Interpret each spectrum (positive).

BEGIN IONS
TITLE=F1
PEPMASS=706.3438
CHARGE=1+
706.3430 100 C29H52N7O11S+ precursor
447.1535 30 C17H27N4O8S+
260.1955 29 C12H26N3O3+
203.0835 27
175.0879 22
147.1104 15
375.2205 11
504.2669 11
245.0744 9
129.1007 9 C6H13N2O+
332.1296 8
376.1142 8
244.1263 8
448.1546 8
261.1220 6 C14H17N2O3+
532.2442 6
233.1246 6
127.0843 5
449.1489 5
560.2282 4
486.2616 4
261.1988 4
201.1212 4
176.0891 4
204.0881 4
358.1597 4
635.3082 3 C26H47N6O10S+ (C3H5NO lost)
246.0759 3
END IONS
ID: Ion C29H52N7O11S+, likely [M+H]+ of C29H51N7O11S; structure open. Likely class: Polypeptides. Observed at 89 s.

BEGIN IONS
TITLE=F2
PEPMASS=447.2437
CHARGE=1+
201.1218 100 C9H17N2O3+
219.1325 87 C9H19N2O4+
229.1160 66 C10H17N2O4+
102.0521 38
130.0482 32 C5H8NO3+
173.1277 28 C8H17N2O2+
185.0899 24 C8H13N2O3+
132.0992 24
217.0821 19 C8H13N2O5+
84.0415 19
147.0732 17
244.1247 17
199.0684 16
86.0951 15 C5H12N+
202.1249 14
104.0506 14
183.1130 13 C9H15N2O2+
130.0786 11
142.0840 11
316.1411 11
175.1042 10
189.0853 10 C7H13N2O4+
171.0737 10
223.0733 9 C15H11O2+
203.1011 9 C8H15N2O4+
220.1369 9
157.0980 8
113.0679 8
END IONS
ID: Ion C19H35N4O8+, likely [M+H]+ of C19H34N4O8; structure open. Observed at 134 s.

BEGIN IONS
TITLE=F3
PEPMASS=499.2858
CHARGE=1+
169.1322 100 C9H17N2O+
155.0800 50 C7H11N2O2+
197.1275 50 C10H17N2O2+
329.1809 43 C14H25N4O5+
339.2381 30
226.1509 28 C6H20N5O4+
315.1668 22 C13H23N4O5+
254.1481 20 C12H20N3O3+
226.1188 19
386.2032 18
232.1270 15 C9H18N3O4+
312.1538 14 C14H22N3O5+
170.1353 13
127.0848 13
367.2311 13
268.1657 12
215.1367 11
213.0877 11
230.1113 10 C9H16N3O4+
200.1040 10
330.1837 9
195.0753 8 C9H11N2O3+
298.1370 8 C13H20N3O5+
244.1597 8
183.1470 7
198.1181 7
253.1617 7
129.0987 7
END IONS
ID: Ion C22H39N6O7+, likely [M+H]+ of C22H38N6O7; structure open. Likely class: Polypeptides. Observed at 153 s.

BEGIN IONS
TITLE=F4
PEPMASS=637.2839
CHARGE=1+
350.1682 100
185.0904 45 C8H13N2O3+
217.0804 45
341.1802 37
253.1174 33
157.0951 29
244.1271 23 C10H18N3O4+
351.1719 18
421.2058 18
189.0846 16
288.1158 14
169.0953 11 C8H13N2O2+
342.1594 8
312.1206 8
141.0996 7
245.1143 7
256.1282 6 C11H18N3O4+
342.1820 6
171.0748 6 C7H11N2O3+
332.1593 6 C17H22N3O4+
235.1084 6
314.1705 6 C14H24N3O5+
203.1006 5 C8H15N2O4+
147.0732 5
352.1717 5
129.1003 5
166.0842 5
218.0816 5
END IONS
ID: Ion C28H41N6O11+, likely [M+H]+ of C28H40N6O11; structure open. Likely class: Polypeptides. Observed at 197 s.
Possible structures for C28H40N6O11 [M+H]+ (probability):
CC(NC(=O)C(CC(=O)O)NC(=O)C(N)C(C)O)C(=O)N1CCCC1C(=O)NC(CO)C(=O)NC(Cc1ccccc1)C(=O)O (in silico) 0.10
something else 0.90

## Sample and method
Organism: Staphylococcus aureus
MS platform: impact
Method: positive polarity, MS2
Medium: CA-MHB
Time: 3.0 h
Strain: LAC
Data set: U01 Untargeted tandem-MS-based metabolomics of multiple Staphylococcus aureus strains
Keywords: staphylococcus aureus, Tandem-MS, MS/MS, Untargeted
Repository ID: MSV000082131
